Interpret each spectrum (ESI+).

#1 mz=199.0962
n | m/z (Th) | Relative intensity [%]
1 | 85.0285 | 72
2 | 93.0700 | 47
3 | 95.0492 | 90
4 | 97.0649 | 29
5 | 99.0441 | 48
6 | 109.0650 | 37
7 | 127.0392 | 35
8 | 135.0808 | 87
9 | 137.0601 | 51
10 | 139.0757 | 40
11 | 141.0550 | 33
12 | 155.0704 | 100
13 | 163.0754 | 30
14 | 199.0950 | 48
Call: Ion C10H15O4+; neutral C10H14O4, RDBE 4; structure open. RT 0.5 min.
Annotated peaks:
  199.0950 precursor
  163.0754 C10H11O2+ (2 H2O lost)
  155.0704 C8H11O3+ (C2H4O lost)
  141.0550 C7H9O3+ (C3H6O lost)
  139.0757 C8H11O2+ (C2H4O2 lost)
  137.0601 C8H9O2+ (C2H6O2 lost)
  135.0808 C9H11O+ (CH2O2 + H2O lost)
  127.0392 C6H7O3+ (C4H8O lost)
  109.0650 C7H9O+ (C3H6O3 lost)
  99.0441 C5H7O2+
  97.0649 C6H9O+
  95.0492 C6H7O+
  93.0700 C7H9+
  85.0285 C4H5O2+

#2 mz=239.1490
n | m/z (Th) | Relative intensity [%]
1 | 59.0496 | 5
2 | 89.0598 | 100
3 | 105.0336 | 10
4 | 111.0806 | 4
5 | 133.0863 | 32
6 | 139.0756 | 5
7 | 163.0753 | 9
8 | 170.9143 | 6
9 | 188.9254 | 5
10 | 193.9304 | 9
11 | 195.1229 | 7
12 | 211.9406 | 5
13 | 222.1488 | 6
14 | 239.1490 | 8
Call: The ion is C10H23O6+. May be an in-source fragment. (p = 1.00). RT 0.9 min.
Annotated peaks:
  239.1490 precursor
  195.1229 C8H19O5+ (C2H4O lost)
  139.0756 C8H11O2+
  133.0863 C6H13O3+
  111.0806 C7H11O+
  105.0336 C7H5O+
  89.0598 C4H9O2+
  59.0496 C3H7O+

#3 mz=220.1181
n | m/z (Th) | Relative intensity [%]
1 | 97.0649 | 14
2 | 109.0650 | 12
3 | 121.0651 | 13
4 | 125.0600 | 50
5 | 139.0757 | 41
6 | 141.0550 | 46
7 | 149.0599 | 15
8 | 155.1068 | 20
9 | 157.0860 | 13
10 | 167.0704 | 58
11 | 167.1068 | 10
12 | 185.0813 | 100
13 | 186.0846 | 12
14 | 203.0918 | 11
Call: The ion is C9H18NO5+. (p = 1.00). RT 0.9 min.
Annotated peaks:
  203.0918 C9H15O5+ (NH3 lost)
  185.0813 C9H13O4+ (H2O + NH3 lost)
  167.0704 C9H11O3+ (2 H2O + NH3 lost)
  157.0860 C8H13O3+ (CH5NO2 lost)
  149.0599 C9H9O2+ (H9NO3 lost)
  141.0550 C7H9O3+ (C2H9NO2 lost)
  139.0757 C8H11O2+ (CH7NO3 lost)
  125.0600 C7H9O2+ (C2H9NO3 lost)
  121.0651 C8H9O+ (CH9NO4 lost)
  109.0650 C7H9O+
  97.0649 C6H9O+

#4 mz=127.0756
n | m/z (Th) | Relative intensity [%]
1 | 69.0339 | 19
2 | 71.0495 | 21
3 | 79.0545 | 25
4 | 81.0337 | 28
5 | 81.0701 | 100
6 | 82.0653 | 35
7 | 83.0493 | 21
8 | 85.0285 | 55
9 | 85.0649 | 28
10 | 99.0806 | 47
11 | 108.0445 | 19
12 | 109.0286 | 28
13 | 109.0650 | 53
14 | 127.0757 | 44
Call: The ion is C7H11O2+. (p = 1.00). RT 0.8 min.
Annotated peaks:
  127.0757 precursor
  109.0650 C7H9O+ (H2O lost)
  99.0806 C6H11O+ (CO lost)
  85.0649 C5H9O+ (C2H2O lost)
  85.0285 C4H5O2+ (C3H6 lost)
  83.0493 C5H7O+ (C2H4O lost)
  81.0701 C6H9+ (CH2O2 lost)
  81.0337 C5H5O+ (C2H6O lost)
  79.0545 C6H7+ (CH4O2 lost)
  71.0495 C4H7O+ (C3H4O lost)
  69.0339 C4H5O+ (C3H6O lost)

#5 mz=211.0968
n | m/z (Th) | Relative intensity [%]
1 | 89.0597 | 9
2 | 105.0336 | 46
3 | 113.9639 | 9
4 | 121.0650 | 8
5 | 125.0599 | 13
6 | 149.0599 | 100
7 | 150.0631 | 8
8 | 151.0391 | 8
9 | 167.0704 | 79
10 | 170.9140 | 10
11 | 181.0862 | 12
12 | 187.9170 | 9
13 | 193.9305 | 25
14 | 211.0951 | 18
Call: Best ion formula, uncertain: C11H15O4+. May be an in-source fragment. (p = 0.78). RT 0.8 min.
Annotated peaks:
  211.0951 precursor
  181.0862 C10H13O3+ (CH2O lost)
  167.0704 C9H11O3+ (C2H4O lost)
  151.0391 C8H7O3+ (C3H8O lost)
  149.0599 C9H9O2+ (C2H6O2 lost)
  125.0599 C7H9O2+ (C4H6O2 lost)
  121.0650 C8H9O+ (C3H6O3 lost)
  105.0336 C7H5O+
  89.0597 C4H9O2+

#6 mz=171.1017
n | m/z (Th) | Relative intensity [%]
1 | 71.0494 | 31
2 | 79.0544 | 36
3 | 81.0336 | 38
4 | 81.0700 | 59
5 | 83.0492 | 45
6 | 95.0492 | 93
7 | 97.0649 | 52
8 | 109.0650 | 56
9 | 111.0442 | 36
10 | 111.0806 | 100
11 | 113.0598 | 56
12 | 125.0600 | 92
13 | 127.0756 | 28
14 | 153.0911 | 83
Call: Likely formula C9H14O3 ([M+H]+, ion C9H15O3+). (p = 0.97). RT 0.5 min.
Annotated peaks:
  153.0911 C9H13O2+ (H2O lost)
  127.0756 C7H11O2+ (C2H4O lost)
  125.0600 C7H9O2+ (C2H6O lost)
  113.0598 C6H9O2+ (C3H6O lost)
  111.0806 C7H11O+ (C2H4O2 lost)
  111.0442 C6H7O2+ (C3H8O lost)
  109.0650 C7H9O+ (C2H6O2 lost)
  97.0649 C6H9O+ (C3H6O2 lost)
  95.0492 C6H7O+ (C3H8O2 lost)
  83.0492 C5H7O+ (C4H8O2 lost)
  81.0700 C6H9+ (C3H6O3 lost)
  81.0336 C5H5O+ (C4H10O2 lost)
  79.0544 C6H7+ (C3H8O3 lost)
  71.0494 C4H7O+

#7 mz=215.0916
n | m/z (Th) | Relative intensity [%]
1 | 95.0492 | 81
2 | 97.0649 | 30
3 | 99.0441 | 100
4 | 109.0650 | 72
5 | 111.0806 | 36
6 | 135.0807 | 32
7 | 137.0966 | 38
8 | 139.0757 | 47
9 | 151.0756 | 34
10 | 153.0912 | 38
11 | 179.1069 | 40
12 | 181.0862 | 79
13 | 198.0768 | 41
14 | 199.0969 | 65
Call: Formula only (level 4): ion C10H15O5+; adduct uncertain. RT 0.7 min.
Annotated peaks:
  153.0912 C9H13O2+ (CH2O3 lost)
  151.0756 C9H11O2+ (CH2O2 + H2O lost)
  139.0757 C8H11O2+ (C2H4O3 lost)
  137.0966 C9H13O+ (CH2O4 lost)
  135.0807 C9H11O+ (CH4O4 lost)
  111.0806 C7H11O+
  109.0650 C7H9O+
  99.0441 C5H7O2+
  97.0649 C6H9O+
  95.0492 C6H7O+

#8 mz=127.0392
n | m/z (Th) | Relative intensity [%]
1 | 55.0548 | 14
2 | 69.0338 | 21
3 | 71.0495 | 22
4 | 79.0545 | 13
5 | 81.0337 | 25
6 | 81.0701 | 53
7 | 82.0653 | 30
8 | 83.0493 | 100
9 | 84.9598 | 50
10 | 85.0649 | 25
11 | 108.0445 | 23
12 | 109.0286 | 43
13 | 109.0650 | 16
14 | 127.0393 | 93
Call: The ion is C6H7O3+. (p = 1.00). RT 0.6 min.
Annotated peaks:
  127.0393 precursor
  109.0286 C6H5O2+ (H2O lost)
  83.0493 C5H7O+ (CO2 lost)
  81.0337 C5H5O+ (CH2O2 lost)
  71.0495 C4H7O+ (C2O2 lost)
  69.0338 C4H5O+ (C2H2O2 lost)
  55.0548 C4H7+ (C2O3 lost)

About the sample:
Organism or sample type: Homo sapiens
MS platform: Q Exactive
Study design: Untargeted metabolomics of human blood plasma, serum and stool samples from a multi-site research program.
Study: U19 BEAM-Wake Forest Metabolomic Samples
